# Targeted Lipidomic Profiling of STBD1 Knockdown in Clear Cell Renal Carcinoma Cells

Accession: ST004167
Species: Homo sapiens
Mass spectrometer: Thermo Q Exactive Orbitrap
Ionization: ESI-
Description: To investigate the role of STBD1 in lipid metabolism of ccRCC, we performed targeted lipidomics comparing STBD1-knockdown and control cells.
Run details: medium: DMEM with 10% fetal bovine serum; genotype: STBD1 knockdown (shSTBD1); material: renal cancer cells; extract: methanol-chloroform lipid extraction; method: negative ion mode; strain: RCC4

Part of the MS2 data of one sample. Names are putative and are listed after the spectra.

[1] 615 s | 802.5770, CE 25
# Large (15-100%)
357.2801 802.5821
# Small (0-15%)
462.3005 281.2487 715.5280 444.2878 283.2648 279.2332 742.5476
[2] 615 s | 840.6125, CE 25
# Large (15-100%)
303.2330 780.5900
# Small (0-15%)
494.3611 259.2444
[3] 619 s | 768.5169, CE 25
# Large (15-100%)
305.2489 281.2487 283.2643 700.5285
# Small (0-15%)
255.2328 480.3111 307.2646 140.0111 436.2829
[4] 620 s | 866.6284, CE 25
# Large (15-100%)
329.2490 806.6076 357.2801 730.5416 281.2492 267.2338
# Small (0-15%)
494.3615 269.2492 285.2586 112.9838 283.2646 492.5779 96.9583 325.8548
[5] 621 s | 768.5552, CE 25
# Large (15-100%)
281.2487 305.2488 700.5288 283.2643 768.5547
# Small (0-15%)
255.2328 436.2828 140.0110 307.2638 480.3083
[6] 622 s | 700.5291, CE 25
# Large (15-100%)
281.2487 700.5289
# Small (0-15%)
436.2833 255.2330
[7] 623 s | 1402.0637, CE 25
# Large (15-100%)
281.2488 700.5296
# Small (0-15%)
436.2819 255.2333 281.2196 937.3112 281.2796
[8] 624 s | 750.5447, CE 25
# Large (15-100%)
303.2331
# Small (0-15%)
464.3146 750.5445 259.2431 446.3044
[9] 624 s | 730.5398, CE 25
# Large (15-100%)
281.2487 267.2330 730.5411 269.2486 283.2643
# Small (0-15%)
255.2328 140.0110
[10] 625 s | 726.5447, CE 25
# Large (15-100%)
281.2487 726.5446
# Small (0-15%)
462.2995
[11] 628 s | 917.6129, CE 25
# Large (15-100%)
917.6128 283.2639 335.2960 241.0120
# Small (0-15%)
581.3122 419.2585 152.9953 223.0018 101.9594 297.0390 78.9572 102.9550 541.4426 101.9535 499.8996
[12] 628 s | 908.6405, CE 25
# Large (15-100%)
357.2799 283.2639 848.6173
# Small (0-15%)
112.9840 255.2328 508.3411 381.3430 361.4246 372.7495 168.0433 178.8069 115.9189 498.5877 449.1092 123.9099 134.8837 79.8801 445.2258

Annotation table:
1 (802.5770): Likely formula C47H82NO7P ([M-H]-, ion C47H81NO7P-). Class: Glycerophospholipids.
Peak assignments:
  802.5821: C47H81NO7P- precursor
  444.2878: C23H43NO5P-
  357.2801: C24H37O2-
  283.2648: C18H35O2-
  281.2487: C18H33O2-
  279.2332: C18H31O2-
2 (840.6125): Likely formula C46H86NO7P ([M+HCOO]-, ion C47H87NO9P-). Class: Glycerophospholipids. Estimated probability 0.99.
Peak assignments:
  780.5900: C45H83NO7P- (C2H4O2 lost)
  494.3611: C25H53NO6P-
  303.2330: C20H31O2-
3 (768.5169): [M-H+HCOONa]- of PE O-34:2, C39H76NO7P. This ion alone may not settle the call.
Peak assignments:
  700.5285: C39H75NO7P- (CHNaO2 lost)
  436.2829: C21H43NO6P-
  307.2646: C20H35O2-
  305.2489: C20H33O2-
  283.2643: C18H35O2-
  281.2487: C18H33O2-
  255.2328: C16H31O2-
4 (866.6284): Likely formula C48H88NO7P ([M+HCOO]-, ion C49H89NO9P-). Class: Glycerophospholipids.
Peak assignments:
  806.6076: C47H85NO7P- (C2H4O2 lost)
  730.5416: C47H72NO5-
  494.3615: C25H53NO6P-
  357.2801: C24H37O2-
  329.2490: C22H33O2-
  285.2586: C21H33-
  283.2646: C18H35O2-
  281.2492: C18H33O2-
  269.2492: C17H33O2-
  267.2338: C17H31O2-
5 (768.5552): Head-group and chain ions give phosphatidylethanolamine: PE 18:0_20:3, C43H80NO8P, [M-H]-.
Peak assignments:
  768.5547: C43H79NO8P- precursor
  700.5288: C39H75NO7P- (C4H4O lost)
  480.3083: C23H47NO7P-
  436.2828: C21H43NO6P-
  307.2638: C20H35O2-
  305.2488: C20H33O2-
  283.2643: C18H35O2-
  281.2487: C18H33O2-
  255.2328: C16H31O2-
  140.0110: C2H7NO4P-
6 (700.5291): The ion is C39H75NO7P-. Class: Glycerophospholipids. Estimated probability 1.00.
Peak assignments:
  700.5289: C39H75NO7P- precursor
  436.2833: C21H43NO6P-
  281.2487: C18H33O2-
  255.2330: C16H31O2-
7 (1402.0637): The ion is C78H151N2O14P2-. Class: Glycerophospholipids. This ion alone may not settle the call.
Peak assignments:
  281.2488: C18H33O2-
  255.2333: C16H31O2-
8 (750.5447): The ion is C43H77NO7P-.
Peak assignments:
  750.5445: C43H77NO7P- precursor
  464.3146: C23H47NO6P-
  446.3044: C23H45NO5P-
  303.2331: C20H31O2-
  259.2431: C19H31-
9 (730.5398): [M-H]- of PE 35:1, C40H78NO8P (rule-based lipid annotation). Sum composition; the individual chains are not resolved.
Peak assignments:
  730.5411: C40H77NO8P- precursor
  283.2643: C18H35O2-
  281.2487: C18H33O2-
  269.2486: C17H33O2-
  267.2330: C17H31O2-
  255.2328: C16H31O2-
  140.0110: C2H7NO4P-
10 (726.5447): [M-H]- of PE O-36:3, C41H78NO7P. Estimated probability 0.98.
Peak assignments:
  726.5446: C41H77NO7P- precursor
  462.2995: C23H45NO6P-
  281.2487: C18H33O2-
11 (917.6129): Lipid: PI 18:0_22:2 (C49H91O13P, [M-H]-). Double-bond positions are not determined.
Peak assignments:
  917.6128: C49H90O13P- precursor
  419.2585: C28H35O3-
  335.2960: C22H39O2-
  297.0390: C9H14O9P-
  283.2639: C18H35O2-
  241.0120: C6H10O8P-
  223.0018: C6H8O7P-
  152.9953: C3H6O5P-
12 (908.6405): Lipid: PC 18:0_24:5 (C50H90NO8P, [M+HCOO]-).
Peak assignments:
  848.6173: C49H87NO8P- (C2H4O2 lost)
  508.3411: C25H51NO7P-
  357.2799: C24H37O2-
  283.2639: C18H35O2-
  255.2328: C16H31O2-
  168.0433: C4H11NO4P-
